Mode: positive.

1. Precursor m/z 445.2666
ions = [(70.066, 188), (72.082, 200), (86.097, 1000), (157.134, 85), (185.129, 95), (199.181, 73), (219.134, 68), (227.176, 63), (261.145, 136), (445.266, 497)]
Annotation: Ion C20H37N4O7+, likely [M+H]+ of C20H36N4O7; structure open. Elutes at 7.3 min.
Assigned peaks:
- 445.266 C20H37N4O7+ precursor
- 261.145 C11H21N2O5+
- 227.176 C12H23N2O2+
- 219.134 C9H19N2O4+
- 199.181 C11H23N2O+
- 185.129 C9H17N2O2+
- 157.134 C8H17N2O+
- 86.097 C5H12N+
- 72.082 C4H10N+
- 70.066 C4H8N+

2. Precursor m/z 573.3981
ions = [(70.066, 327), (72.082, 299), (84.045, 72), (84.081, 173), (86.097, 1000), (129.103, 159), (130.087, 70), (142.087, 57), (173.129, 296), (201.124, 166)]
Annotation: Ion C27H53N6O7+, likely [M+H]+ of C27H52N6O7; structure open. Likely class: Carboxylic acids and derivatives. Elutes at 7.9 min.
Assigned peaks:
- 201.124 C9H17N2O3+
- 173.129 C8H17N2O2+
- 142.087 C7H12NO2+
- 130.087 C6H12NO2+
- 129.103 C6H13N2O+
- 86.097 C5H12N+
- 84.081 C5H10N+
- 84.045 C4H6NO+
- 72.082 C4H10N+
- 70.066 C4H8N+

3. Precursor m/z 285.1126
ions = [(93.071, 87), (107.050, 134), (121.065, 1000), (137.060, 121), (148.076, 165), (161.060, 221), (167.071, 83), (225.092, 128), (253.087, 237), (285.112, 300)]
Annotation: Ion C17H17O4+, likely [M+H]+ of C17H16O4; structure open. Elutes at 7.8 min.
Assigned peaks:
- 285.112 C17H17O4+ precursor
- 253.087 C16H13O3+ (loss of CH4O)
- 225.092 C15H13O2+ (loss of C2H4O2)
- 167.071 C9H11O3+
- 161.060 C10H9O2+
- 137.060 C8H9O2+
- 121.065 C8H9O+
- 107.050 C7H7O+
- 93.071 C7H9+

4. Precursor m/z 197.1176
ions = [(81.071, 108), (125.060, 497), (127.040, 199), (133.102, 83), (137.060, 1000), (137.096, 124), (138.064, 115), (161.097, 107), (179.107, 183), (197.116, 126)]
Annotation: The ion is C11H17O3+. Elutes at 7.3 min.
Assigned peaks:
- 197.116 C11H17O3+ precursor
- 179.107 C11H15O2+ (loss of H2O)
- 161.097 C11H13O+ (loss of 2 H2O)
- 137.096 C9H13O+ (loss of C2H4O2)
- 137.060 C8H9O2+ (loss of C3H8O)
- 133.102 C10H13+ (loss of CH2O2 + H2O)
- 127.040 C6H7O3+ (loss of C5H10)
- 125.060 C7H9O2+ (loss of C4H8O)
- 81.071 C6H9+

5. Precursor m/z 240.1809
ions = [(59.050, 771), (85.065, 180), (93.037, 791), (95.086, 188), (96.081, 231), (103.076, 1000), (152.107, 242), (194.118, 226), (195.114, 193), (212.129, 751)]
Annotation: The ion is C10H26NO5+. Likely class: Organooxygen compounds. Elutes at 7.6 min.
Assigned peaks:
- 152.107 C9H14NO+ (loss of CH12O4)
- 103.076 C5H11O2+
- 95.086 C7H11+
- 85.065 C5H9O+
- 59.050 C3H7O+

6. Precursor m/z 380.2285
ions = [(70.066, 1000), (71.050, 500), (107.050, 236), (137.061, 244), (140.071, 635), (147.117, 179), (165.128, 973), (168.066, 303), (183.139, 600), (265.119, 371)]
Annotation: The ion is C17H34NO8+. Elutes at 7.8 min.
Assigned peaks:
- 183.139 C11H19O2+
- 168.066 C8H10NO3+
- 165.128 C11H17O+
- 147.117 C11H15+
- 137.061 C8H9O2+
- 107.050 C7H7O+
- 71.050 C4H7O+

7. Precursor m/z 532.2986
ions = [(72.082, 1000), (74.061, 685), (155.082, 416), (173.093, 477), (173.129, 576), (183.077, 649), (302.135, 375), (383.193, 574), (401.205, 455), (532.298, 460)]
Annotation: Ion C23H42N5O9+, likely [M+H]+ of C23H41N5O9; structure open. Likely class: Carboxylic acids and derivatives. Elutes at 7.9 min.
Assigned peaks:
- 532.298 C23H42N5O9+ precursor
- 401.205 C17H29N4O7+
- 183.077 C8H11N2O3+
- 173.129 C8H17N2O2+
- 173.093 C7H13N2O3+
- 155.082 C7H11N2O2+
- 74.061 C3H8NO+
- 72.082 C4H10N+

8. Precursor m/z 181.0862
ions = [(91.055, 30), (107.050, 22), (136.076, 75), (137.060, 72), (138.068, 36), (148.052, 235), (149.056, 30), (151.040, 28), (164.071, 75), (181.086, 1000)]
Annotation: The ion is C10H13O3+. Elutes at 7.5 min.
Assigned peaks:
- 181.086 C10H13O3+ precursor
- 151.040 C8H7O3+ (loss of C2H6)
- 148.052 C9H8O2+•
- 138.068 C8H10O2+•
- 137.060 C8H9O2+ (loss of C2H4O)
- 107.050 C7H7O+ (loss of C3H6O2)
- 91.055 C7H7+ (loss of C3H6O3)
Candidates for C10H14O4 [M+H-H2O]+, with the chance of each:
- 3,4,5-Trimethoxybenzyl alcohol, COc1cc(CO)cc(OC)c1OC, p=26%
- other, p=74%

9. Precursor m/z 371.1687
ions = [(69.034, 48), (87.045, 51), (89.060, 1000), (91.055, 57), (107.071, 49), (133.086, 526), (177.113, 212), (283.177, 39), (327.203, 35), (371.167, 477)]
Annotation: Ion C16H28NaO8+, likely [M+Na]+ of C16H28O8; structure open. Another ion of the same compound would help confirm this. Elutes at 7.3 min.
Assigned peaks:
- 371.167 C16H28NaO8+ precursor
- 177.113 C8H17O4+
- 133.086 C6H13O3+
- 107.071 C4H11O3+
- 91.055 C7H7+
- 89.060 C4H9O2+
- 87.045 C4H7O2+
- 69.034 C4H5O+

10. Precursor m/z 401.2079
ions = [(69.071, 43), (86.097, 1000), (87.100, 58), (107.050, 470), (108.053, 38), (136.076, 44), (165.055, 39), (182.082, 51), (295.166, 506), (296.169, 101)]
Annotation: Ion C22H29N2O5+, likely [M+H]+ of C22H28N2O5; structure open. Likely class: Carboxylic acids and derivatives. Elutes at 7.6 min.
Assigned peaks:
- 295.166 C15H23N2O4+
- 182.082 C9H12NO3+
- 136.076 C8H10NO+
- 107.050 C7H7O+
- 86.097 C5H12N+
- 69.071 C5H9+

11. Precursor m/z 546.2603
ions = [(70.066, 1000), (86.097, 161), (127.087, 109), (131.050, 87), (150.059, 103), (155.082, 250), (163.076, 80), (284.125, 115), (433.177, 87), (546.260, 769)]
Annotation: Ion C23H40N5O8S+, likely [M+H]+ of C23H39N5O8S; structure open. Likely class: Polypeptides. Elutes at 7.8 min.
Assigned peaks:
- 546.260 C23H40N5O8S+ precursor
- 433.177 C17H29N4O7S+
- 284.125 C12H18N3O5+
- 163.076 C10H11O2+
- 155.082 C7H11N2O2+
- 150.059 C5H12NO2S+
- 131.050 C9H7O+
- 127.087 C6H11N2O+
- 86.097 C5H12N+
- 70.066 C4H8N+

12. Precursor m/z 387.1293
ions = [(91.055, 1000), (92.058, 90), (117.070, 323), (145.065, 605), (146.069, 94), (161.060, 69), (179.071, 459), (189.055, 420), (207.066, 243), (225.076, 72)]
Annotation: Ion C17H23O10+, likely [M+H]+ of C17H22O10; structure open. Elutes at 7.9 min.
Assigned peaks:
- 225.076 C11H13O5+
- 207.066 C11H11O4+
- 189.055 C11H9O3+
- 179.071 C10H11O3+
- 161.060 C10H9O2+
- 145.065 C10H9O+
- 117.070 C9H9+
- 91.055 C7H7+

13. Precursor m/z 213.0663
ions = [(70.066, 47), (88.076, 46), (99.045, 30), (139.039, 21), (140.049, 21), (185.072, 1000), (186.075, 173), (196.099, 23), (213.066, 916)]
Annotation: Ion C12H9N2O2+, likely [M+H]+ of C12H8N2O2; structure open. Elutes at 7.2 min.
Assigned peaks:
- 213.066 C12H9N2O2+ precursor
- 185.072 C11H9N2O+ (loss of CO)
Candidates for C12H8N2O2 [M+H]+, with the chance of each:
- 9H-pyrido[3,4-b]indole-3-carboxylic acid, O=C(O)c1cc2c(cn1)[nH]c1ccccc12, p=24%
- 1,6-Phenazinediol, O=c1cccc2[nH]c3c(O)cccc3nc1-2, p=5%
- other, p=71%

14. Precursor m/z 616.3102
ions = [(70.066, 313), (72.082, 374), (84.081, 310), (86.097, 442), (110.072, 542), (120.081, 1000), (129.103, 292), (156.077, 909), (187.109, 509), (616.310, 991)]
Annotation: Ion C29H42N7O8+, likely [M+H]+ of C29H41N7O8; structure open. Elutes at 7.3 min.
Assigned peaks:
- 616.310 C29H42N7O8+ precursor
- 187.109 C8H15N2O3+
- 156.077 C6H10N3O2+
- 129.103 C6H13N2O+
- 120.081 C8H10N+
- 110.072 C5H8N3+
- 86.097 C5H12N+
- 84.081 C5H10N+
- 72.082 C4H10N+
- 70.066 C4H8N+

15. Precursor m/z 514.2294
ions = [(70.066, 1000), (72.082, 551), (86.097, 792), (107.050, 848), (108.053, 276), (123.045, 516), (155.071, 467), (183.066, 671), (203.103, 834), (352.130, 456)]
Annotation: The ion is C24H36NO11+. Elutes at 8.0 min.
Assigned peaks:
- 183.066 C9H11O4+
- 155.071 C8H11O3+
- 123.045 C7H7O2+
- 107.050 C7H7O+

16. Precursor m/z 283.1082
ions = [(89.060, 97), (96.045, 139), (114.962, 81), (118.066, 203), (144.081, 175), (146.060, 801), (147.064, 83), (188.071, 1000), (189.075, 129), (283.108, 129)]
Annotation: The ion is C16H15N2O3+. Elutes at 7.3 min.
Assigned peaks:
- 283.108 C16H15N2O3+ precursor
- 188.071 C11H10NO2+ (loss of C5H5NO)
- 146.060 C9H8NO+
- 144.081 C10H10N+
- 118.066 C8H8N+
- 96.045 C5H6NO+
Candidates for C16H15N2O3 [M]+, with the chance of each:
- O=C(O)C(Cc1c[nH]c2ccccc12)[n+]1cccc(O)c1 (in silico), p=23%
- other, p=77%

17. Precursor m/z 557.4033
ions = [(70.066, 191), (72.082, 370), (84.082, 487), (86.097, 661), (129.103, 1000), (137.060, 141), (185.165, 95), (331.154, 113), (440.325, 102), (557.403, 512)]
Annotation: Ion C27H53N6O6+, likely [M+H]+ of C27H52N6O6; structure open. Elutes at 7.8 min.
Assigned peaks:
- 557.403 C27H53N6O6+ precursor
- 440.325 C22H42N5O4+
- 185.165 C10H21N2O+
- 137.060 C8H9O2+
- 129.103 C6H13N2O+
- 86.097 C5H12N+
- 84.082 C5H10N+
- 72.082 C4H10N+
- 70.066 C4H8N+

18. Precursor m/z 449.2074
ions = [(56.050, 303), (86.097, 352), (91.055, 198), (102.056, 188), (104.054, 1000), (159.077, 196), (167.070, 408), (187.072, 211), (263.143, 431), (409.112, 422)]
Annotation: Ion C18H33N4O7S+, likely [M+H]+ of C18H32N4O7S; structure open. Elutes at 7.9 min.
Assigned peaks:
- 263.143 C11H23N2O3S+
- 187.072 C7H11N2O4+
- 167.070 C9H11O3+
- 159.077 C6H11N2O3+
- 104.054 C4H10NS+
- 102.056 C4H8NO2+
- 91.055 C7H7+
- 86.097 C5H12N+
- 56.050 C3H6N+

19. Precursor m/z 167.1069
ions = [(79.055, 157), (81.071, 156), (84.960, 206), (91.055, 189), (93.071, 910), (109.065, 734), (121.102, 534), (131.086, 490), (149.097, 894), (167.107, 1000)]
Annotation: The ion is C10H15O2+. Elutes at 7.4 min.
Assigned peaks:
- 167.107 C10H15O2+ precursor
- 149.097 C10H13O+ (loss of H2O)
- 131.086 C10H11+ (loss of 2 H2O)
- 121.102 C9H13+ (loss of CH2O2)
- 109.065 C7H9O+ (loss of C3H6O)
- 93.071 C7H9+ (loss of C3H6O2)
- 91.055 C7H7+ (loss of C3H8O2)
- 81.071 C6H9+ (loss of C4H6O2)
- 79.055 C6H7+ (loss of C4H8O2)

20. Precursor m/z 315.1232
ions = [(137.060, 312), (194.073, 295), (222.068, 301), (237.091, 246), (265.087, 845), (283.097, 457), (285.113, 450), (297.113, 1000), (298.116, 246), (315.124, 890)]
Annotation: The ion is C18H19O5+. Elutes at 7.5 min.
Assigned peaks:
- 315.124 C18H19O5+ precursor
- 297.113 C18H17O4+ (loss of H2O)
- 285.113 C17H17O4+ (loss of CH2O)
- 283.097 C17H15O4+ (loss of CH4O)
- 265.087 C17H13O3+ (loss of CH6O2)
- 222.068 C15H10O2+•
- 194.073 C14H10O+•
- 137.060 C8H9O2+

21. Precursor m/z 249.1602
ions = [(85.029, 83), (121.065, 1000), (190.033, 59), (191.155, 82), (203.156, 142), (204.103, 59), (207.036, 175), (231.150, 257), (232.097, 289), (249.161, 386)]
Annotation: The ion is C14H21N2O2+. Elutes at 7.9 min.
Assigned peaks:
- 249.161 C14H21N2O2+ precursor
- 231.150 C14H19N2O+ (loss of H2O)
- 204.103 C12H14NO2+ (loss of C2H7N)
- 203.156 C13H19N2+ (loss of CH2O2)
- 191.155 C12H19N2+ (loss of C2H2O2)
- 121.065 C8H9O+
- 85.029 C4H5O2+

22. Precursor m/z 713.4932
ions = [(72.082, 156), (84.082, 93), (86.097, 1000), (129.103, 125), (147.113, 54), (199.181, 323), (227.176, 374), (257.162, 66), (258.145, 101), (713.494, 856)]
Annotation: The ion is C34H65N8O8+. Likely class: Carboxylic acids and derivatives. Elutes at 7.8 min.
Assigned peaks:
- 713.494 C34H65N8O8+ precursor
- 257.162 C11H21N4O3+
- 227.176 C12H23N2O2+
- 199.181 C11H23N2O+
- 147.113 C6H15N2O2+
- 129.103 C6H13N2O+
- 86.097 C5H12N+
- 84.082 C5H10N+
- 72.082 C4H10N+

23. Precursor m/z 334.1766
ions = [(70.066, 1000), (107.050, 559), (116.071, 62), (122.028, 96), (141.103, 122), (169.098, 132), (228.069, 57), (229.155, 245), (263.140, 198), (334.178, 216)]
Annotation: Ion C17H24N3O4+, likely [M+H]+ of C17H23N3O4; structure open. Elutes at 7.4 min.
Assigned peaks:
- 334.178 C17H24N3O4+ precursor
- 263.140 C14H19N2O3+ (loss of C3H5NO)
- 229.155 C11H21N2O3+
- 169.098 C8H13N2O2+
- 141.103 C7H13N2O+
- 116.071 C5H10NO2+
- 107.050 C7H7O+
- 70.066 C4H8N+

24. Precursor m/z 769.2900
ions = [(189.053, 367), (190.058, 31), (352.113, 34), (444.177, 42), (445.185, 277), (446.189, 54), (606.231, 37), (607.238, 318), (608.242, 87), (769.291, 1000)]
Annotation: Ion C34H50NaO18+, likely [M+Na]+ of C34H50O18; structure open. Likely class: Lignan glycosides. Elutes at 7.4 min.
Assigned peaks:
- 769.291 C34H50NaO18+ precursor
- 607.238 C28H40NaO13+
- 445.185 C22H30NaO8+
- 444.177 C22H29NaO8+•
- 189.053 C9H10NaO3+
Candidates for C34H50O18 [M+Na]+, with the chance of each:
- COc1cc(CC(CO)C(CO)Cc2cc(OC)c(OC3OC(CO)C(O)C(O)C3O)c(OC)c2)cc(OC)c1OC1OC(CO)C(O)C(O)C1O (in silico), p=22%
- other, p=78%

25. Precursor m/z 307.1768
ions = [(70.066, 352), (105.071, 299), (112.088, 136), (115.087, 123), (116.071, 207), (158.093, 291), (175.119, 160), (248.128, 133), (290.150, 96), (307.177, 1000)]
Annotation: Ion C15H23N4O3+, likely [M+H]+ of C15H22N4O3; structure open. Likely class: Carboxylic acids and derivatives. Elutes at 7.4 min.
Assigned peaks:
- 307.177 C15H23N4O3+ precursor
- 248.128 C12H16N4O2+•
- 175.119 C6H15N4O2+
- 158.093 C6H12N3O2+
- 116.071 C5H10NO2+
- 115.087 C5H11N2O+
- 112.088 C5H10N3+
- 105.071 C8H9+
- 70.066 C4H8N+

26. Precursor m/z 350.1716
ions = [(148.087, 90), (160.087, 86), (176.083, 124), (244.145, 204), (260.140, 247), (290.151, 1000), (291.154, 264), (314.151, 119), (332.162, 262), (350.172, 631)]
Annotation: Ion C17H24N3O5+, likely [M+H]+ of C17H23N3O5; structure open. Elutes at 8.0 min.
Assigned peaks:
- 350.172 C17H24N3O5+ precursor
- 332.162 C17H22N3O4+ (loss of H2O)
- 290.151 C15H20N3O3+ (loss of C2H4O2)
- 260.140 C14H18N3O2+ (loss of C3H6O3)
- 244.145 C14H18N3O+
- 176.083 C9H10N3O+
- 160.087 C9H10N3+
- 148.087 C8H10N3+

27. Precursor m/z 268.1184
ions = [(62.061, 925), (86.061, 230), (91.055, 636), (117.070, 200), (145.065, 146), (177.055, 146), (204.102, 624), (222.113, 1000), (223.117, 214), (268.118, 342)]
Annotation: Ion C13H18NO5+, likely [M+H]+ of C13H17NO5; structure open. Elutes at 7.6 min.
Assigned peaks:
- 268.118 C13H18NO5+ precursor
- 222.113 C12H16NO3+ (loss of CH2O2)
- 204.102 C12H14NO2+ (loss of CH2O2 + H2O)
- 177.055 C10H9O3+ (loss of C3H9NO2)
- 145.065 C10H9O+
- 117.070 C9H9+
- 91.055 C7H7+
- 86.061 C4H8NO+
- 62.061 C2H8NO+

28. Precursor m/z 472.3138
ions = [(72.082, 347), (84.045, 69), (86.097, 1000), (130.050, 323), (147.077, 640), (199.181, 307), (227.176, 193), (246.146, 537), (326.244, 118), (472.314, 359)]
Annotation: Ion C22H42N5O6+, likely [M+H]+ of C22H41N5O6; structure open. Elutes at 7.4 min.
Assigned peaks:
- 472.314 C22H42N5O6+ precursor
- 246.146 C10H20N3O4+
- 227.176 C12H23N2O2+
- 199.181 C11H23N2O+
- 147.077 C5H11N2O3+
- 130.050 C5H8NO3+
- 86.097 C5H12N+
- 84.045 C4H6NO+
- 72.082 C4H10N+

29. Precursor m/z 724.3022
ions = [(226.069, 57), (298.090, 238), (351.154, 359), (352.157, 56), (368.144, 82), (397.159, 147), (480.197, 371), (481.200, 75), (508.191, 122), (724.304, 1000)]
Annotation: No confident match or formula. Elutes at 8.0 min.

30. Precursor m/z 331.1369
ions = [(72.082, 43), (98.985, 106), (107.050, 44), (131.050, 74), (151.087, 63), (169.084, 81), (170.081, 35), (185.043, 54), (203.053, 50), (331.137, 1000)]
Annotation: Ion C13H24NaO8+, likely [M+Na]+ of C13H24O8; structure open. Elutes at 8.0 min.
Assigned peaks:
- 331.137 C13H24NaO8+ precursor
- 203.053 C6H12NaO6+
- 185.043 C6H10NaO5+
- 169.084 C7H14NaO3+
- 131.050 C9H7O+
- 107.050 C7H7O+

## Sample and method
Sample origin: Cyrtopodium glutiniferum
MS platform: Q Exactive Plus
Preparation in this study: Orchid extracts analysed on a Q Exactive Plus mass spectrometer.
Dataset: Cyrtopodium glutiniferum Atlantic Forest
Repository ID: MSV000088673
